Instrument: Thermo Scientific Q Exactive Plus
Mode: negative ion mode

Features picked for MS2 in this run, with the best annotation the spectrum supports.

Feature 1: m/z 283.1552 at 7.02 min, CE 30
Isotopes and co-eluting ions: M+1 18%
115.076	4	C6H11O2-
138.068	9	C8H10O2-•
163.061	5	C6H11O5-
168.079	5
191.144	4	C13H19O- loss of C2H4O4
235.134	4	C14H19O3- loss of CH4O2
253.144	76	C14H21O4- loss of CH2O
254.148	4
283.155	100	C15H23O5- precursor
What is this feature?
Likely formula C15H24O5 ([M-H]-, ion C15H23O5-).

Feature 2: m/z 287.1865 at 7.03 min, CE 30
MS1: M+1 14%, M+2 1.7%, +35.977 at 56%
53.971	1
115.076	2	C6H11O2-
141.092	3	C8H13O2-
152.858	1
165.128	2	C11H17O-
207.175	1	C14H23O- loss of CH4O4
212.811	1
239.165	2	C14H23O3- loss of CH4O2
287.186	100	C15H27O5- precursor
Best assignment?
The ion is C15H27O5-.
Candidates for C15H28O5 [M-H]-, with the chance of each: (3-hexanoyloxy-2-hydroxypropyl) hexanoate, CCCCCC(=O)OCC(O)COC(=O)CCCCC 0.12; 2,3-dihexanoyl-glycerol, CCCCCC(=O)OCC(CO)OC(=O)CCCCC 0.03; none of these 0.85

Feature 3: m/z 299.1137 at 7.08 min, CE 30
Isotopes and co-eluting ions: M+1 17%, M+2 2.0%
57.034	7	C3H5O-
69.009	3
113.061	4	C6H9O2-
123.081	8	C8H11O-
137.097	4	C9H13O-
149.097	11	C10H13O-
175.113	8	C12H15O-
193.124	8	C12H17O2-
255.096	4
255.124	75	C13H19O5- loss of CO2
256.128	3
299.113	100	C14H19O7- precursor
What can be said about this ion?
Likely formula C14H20O7 ([M-H]-, ion C14H19O7-).

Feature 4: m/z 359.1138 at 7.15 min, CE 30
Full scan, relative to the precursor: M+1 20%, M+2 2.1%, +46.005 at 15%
108.021	6
109.029	9	C6H5O2-
137.024	29	C7H5O3-
161.061	13	C10H9O2-
172.053	5
173.061	21	C11H9O2-
191.071	100	C11H11O3-
192.075	5
203.071	35	C12H11O3-
221.082	27	C12H13O4-
311.092	8	C18H15O5- loss of CH4O2
359.114	100	C19H19O7- precursor
Annotation?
Likely formula C19H20O7 ([M-H]-, ion C19H19O7-).
Candidates for C19H20O7 [M-H]-, with the chance of each: OCC1C(Cc2ccc(O)c(O)c2)COC1c1cc2c(cc1O)OCO2 0.15; OCC1C(c2ccc(O)c(O)c2)OCC1C(O)c1ccc2c(c1)OCO2 (in silico) 0.05; OCC1C(c2ccc3c(c2)OCO3)OCC1C(O)c1ccc(O)c(O)c1 (in silico) 0.03; none of these 0.77

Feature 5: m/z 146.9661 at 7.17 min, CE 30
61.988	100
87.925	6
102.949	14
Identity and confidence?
No annotation.

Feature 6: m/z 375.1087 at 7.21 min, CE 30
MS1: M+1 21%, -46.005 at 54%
137.024	65	C7H5O3-
159.045	4	C10H7O2-
329.103	100	C18H17O6- loss of CH2O2
330.107	7
Best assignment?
The ion is C19H19O8-. Class: Furanoid lignans.

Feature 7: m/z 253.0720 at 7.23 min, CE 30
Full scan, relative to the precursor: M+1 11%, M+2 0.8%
121.029	100	C7H5O2-
253.071	26	C12H13O6- precursor
What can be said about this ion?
Best ion formula, uncertain: C12H13O6-.
Candidates for C12H14O6 [M-H]-, with the chance of each: 4-[2-(2-hydroxyethoxy)ethoxycarbonyl]benzoic acid, O=C(O)c1ccc(C(=O)OCCOCCO)cc1 0.18; 4-(2,4-dihydroxybutoxycarbonyl)benzoic acid, O=C(O)c1ccc(C(=O)OCC(O)CCO)cc1 0.03; none of these 0.79

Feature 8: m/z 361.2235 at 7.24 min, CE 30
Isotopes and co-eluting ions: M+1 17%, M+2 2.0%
83.050	4	C5H7O-
87.045	2	C4H7O2-
115.076	2	C6H11O2-
139.076	1	C8H11O2-
159.103	2	C8H15O3-
171.102	3	C9H15O3-
201.113	32	C10H17O4-
209.118	8
215.129	2	C11H19O4-
237.149	1
303.180	1	C15H27O6- loss of C3H6O
343.211	2	C18H31O6- loss of H2O
361.223	100	C18H33O7- precursor
What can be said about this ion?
Likely formula C18H34O7 ([M-H]-, ion C18H33O7-).

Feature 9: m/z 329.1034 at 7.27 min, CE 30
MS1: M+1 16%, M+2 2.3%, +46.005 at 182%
123.045	32	C7H7O2-
137.024	86	C7H5O3-
159.045	3	C10H7O2-
161.061	6	C10H9O2-
205.051	6	C11H9O4-
285.113	4	C17H17O4- loss of CO2
329.103	100	C18H17O6- precursor
Best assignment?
The ion is C18H17O6-.

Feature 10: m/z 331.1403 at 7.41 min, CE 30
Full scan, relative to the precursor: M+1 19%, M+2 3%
59.014	5	C2H3O2-
84.090	2
115.040	25	C5H7O3-
153.092	15	C9H13O2-
168.178	2
171.102	15	C9H15O3-
215.093	19	C10H15O5-
269.142	3
313.131	10
331.141	100	C15H23O8- precursor
What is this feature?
Likely formula C15H24O8 ([M-H]-, ion C15H23O8-).

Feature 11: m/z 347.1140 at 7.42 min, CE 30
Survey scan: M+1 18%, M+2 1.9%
59.014	6	C2H3O2-
121.030	5	C7H5O2-
137.061	18
165.056	100	C9H9O3-
181.050	81	C9H9O4-
Which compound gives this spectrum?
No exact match. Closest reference: 1,7-bis(3,4-dihydroxyphenyl)-6-hydroxyheptan-3-one, O=C(CCc1ccc(O)c(O)c1)CCC(O)Cc1ccc(O)c(O)c1 ([M-H]- 345.1344), shifted by +1.9793 (+O -CH2). Formula C18H20O7, [M-H]-. The scaffold is a hypothesis.

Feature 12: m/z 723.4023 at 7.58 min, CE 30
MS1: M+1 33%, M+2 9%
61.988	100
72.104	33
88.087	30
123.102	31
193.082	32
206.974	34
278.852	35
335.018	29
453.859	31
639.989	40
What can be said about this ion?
Not annotated.

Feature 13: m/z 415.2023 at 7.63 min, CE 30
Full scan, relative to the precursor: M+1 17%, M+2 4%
85.041	17	C3H5N2O-
86.025	18	C3H4NO2-
120.012	4	C3H6NO2S-
129.104	4	C6H13N2O-
153.104	3	C8H13N2O-
155.119	41	C8H15N2O-
181.098	16	C9H13N2O2-
225.161	7	C12H21N2O2-
268.203	26	C14H26N3O2-
294.220	4
325.224	6	C16H29N4O3- loss of C2H2O2S
337.224	80	C17H29N4O3- loss of CH2O2S
338.228	4
371.213	34	C17H31N4O3S- loss of CO2
381.215	16	C18H29N4O5- loss of H2S
415.202	100	C18H31N4O5S- precursor
Annotation?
Likely formula C18H32N4O5S ([M-H]-, ion C18H31N4O5S-).

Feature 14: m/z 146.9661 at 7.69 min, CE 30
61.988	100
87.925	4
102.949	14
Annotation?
No confident match or formula.

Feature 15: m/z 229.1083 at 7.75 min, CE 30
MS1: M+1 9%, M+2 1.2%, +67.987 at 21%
69.066	5
69.071	6
90.010	3
97.030	3	C5H5O2-
99.009	40	C4H3O3-
149.097	5	C10H13O- loss of CH4O4
167.109	19
185.119	10	C10H17O3- loss of CO2
193.087	19	C11H13O3- loss of 2 H2O
211.098	69	C11H15O4- loss of H2O
229.108	100	C11H17O5- precursor
What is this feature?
Level 3: related to the [M-H]- ion of 4-Oxododecanedioic acid, O=C(O)CCCCCCCC(=O)CCC(=O)O, with -CH2 (-14.0157 Da). That gives C11H18O5 ([M-H]-). Probably one CH2 fewer (demethylated form or lower homolog); the site is not known. Treat the relationship as a lead only.

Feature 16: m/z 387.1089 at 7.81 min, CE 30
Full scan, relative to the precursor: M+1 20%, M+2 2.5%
59.942	2
67.888	3
67.891	4
67.894	4
108.021	4	C6H4O2-•
109.029	4	C6H5O2-
123.045	9	C7H7O2-
130.087	6
147.045	5	C9H7O2-
159.045	3	C10H7O2-
160.053	5	C10H8O2-•
175.076	4	C11H11O2-
269.082	28	C16H13O4-
282.089	4	C17H14O4-•
283.098	5	C17H15O4-
284.104	14	C17H16O4-•
286.965	3
309.077	5	C18H13O5- loss of C2H6O3
310.085	6	C18H14O5-•
343.119	35	C19H19O6- loss of CO2
369.096	4	C20H17O7- loss of H2O
387.109	100	C20H19O8- precursor
What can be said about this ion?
The ion is C20H19O8-.

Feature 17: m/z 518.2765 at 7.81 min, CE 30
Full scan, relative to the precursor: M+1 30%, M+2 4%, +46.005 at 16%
154.051	87	C7H8NO3-
416.246	4
474.288	4
518.276	100	C28H40NO8- precursor
Which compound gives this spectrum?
The ion is C28H40NO8-.

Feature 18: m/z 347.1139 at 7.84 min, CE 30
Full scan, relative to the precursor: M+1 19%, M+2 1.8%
59.014	6	C2H3O2-
137.061	26	C8H9O2-
147.045	6	C9H7O2-
165.056	25	C9H9O3-
181.051	100	C9H9O4-
271.134	13
301.144	16
347.113	29	C18H19O7- precursor
Which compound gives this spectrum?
The ion is C18H19O7-.

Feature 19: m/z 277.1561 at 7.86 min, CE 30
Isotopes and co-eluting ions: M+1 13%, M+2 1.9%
91.055	6	C7H7-
129.103	60	C6H13N2O-
147.044	15	C9H7O2-
164.071	13	C9H10NO2-
181.151	3
195.998	3
233.167	6	C14H21N2O- loss of CO2
277.155	100	C15H21N2O3- precursor
Which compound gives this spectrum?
The ion is C15H21N2O3-. Class: Carboxylic acids and derivatives.

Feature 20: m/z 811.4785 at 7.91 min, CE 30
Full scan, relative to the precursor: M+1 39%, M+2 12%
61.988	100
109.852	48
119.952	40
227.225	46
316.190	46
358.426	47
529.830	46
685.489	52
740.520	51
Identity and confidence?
Unassigned.

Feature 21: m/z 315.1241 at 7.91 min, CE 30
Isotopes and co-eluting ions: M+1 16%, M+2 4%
121.029	5	C7H5O2-
241.123	82	C16H17O2- loss of C2H2O3
242.127	4
267.102	10	C17H15O3- loss of CH4O2
285.113	10	C17H17O4- loss of CH2O
315.124	100	C18H19O5- precursor
Annotation?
Likely formula C18H20O5 ([M-H]-, ion C18H19O5-).

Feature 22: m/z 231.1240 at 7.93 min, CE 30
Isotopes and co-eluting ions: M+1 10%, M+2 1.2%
59.014	16	C2H3O2-
115.920	5
169.123	33	C10H17O2- loss of CH2O3
171.103	100	C9H15O3- loss of C2H4O2
175.942	4
213.113	12	C11H17O4- loss of H2O
231.124	69	C11H19O5- precursor
Best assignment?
The ion is C11H19O5-.

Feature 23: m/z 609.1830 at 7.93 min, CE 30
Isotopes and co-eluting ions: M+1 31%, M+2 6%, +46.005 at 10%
125.024	4	C6H5O3-
242.059	4
286.049	6
301.072	100	C16H13O6-
302.075	7
609.181	17	C28H33O15- precursor
Which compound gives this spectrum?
C28H34O15, seen as [M-H]-. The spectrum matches Hesperidin, COc1ccc(C2CC(=O)c3c(O)cc(OC4OC(COC5OC(C)C(O)C(O)C5O)C(O)C(O)C4O)cc3O2)cc1O (MSI level 2). The spectrum does not separate it from Neohesperidin (COc1ccc(C2CC(=O)c3c(O)cc(OC4OC(CO)C(O)C(O)C4OC4OC(C)C(O)C(O)C4O)cc3O2)cc1O).

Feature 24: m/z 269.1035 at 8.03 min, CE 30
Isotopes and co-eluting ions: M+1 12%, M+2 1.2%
57.035	5	C3H5O-
67.055	7	C5H7-
137.097	10	C9H13O-
181.123	14	C11H17O2- loss of C2O4
225.113	100	C12H17O4- loss of CO2
269.103	60	C13H17O6- precursor
Annotation?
Best ion formula, uncertain: C13H17O6-.

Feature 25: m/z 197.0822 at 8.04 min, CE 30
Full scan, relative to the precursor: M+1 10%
68.997	5
69.000	5
135.081	9	C9H11O- loss of CH2O3
153.092	100	C9H13O2- loss of CO2
160.842	5
162.839	10
197.082	20	C10H13O4- precursor
What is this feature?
Likely formula C10H14O4 ([M-H]-, ion C10H13O4-).
Candidates for C10H14O4 [M-H]-, with the chance of each: Camphanic acid, CC12CCC(C(=O)O)(OC1=O)C2(C)C 0.06; none of these 0.94
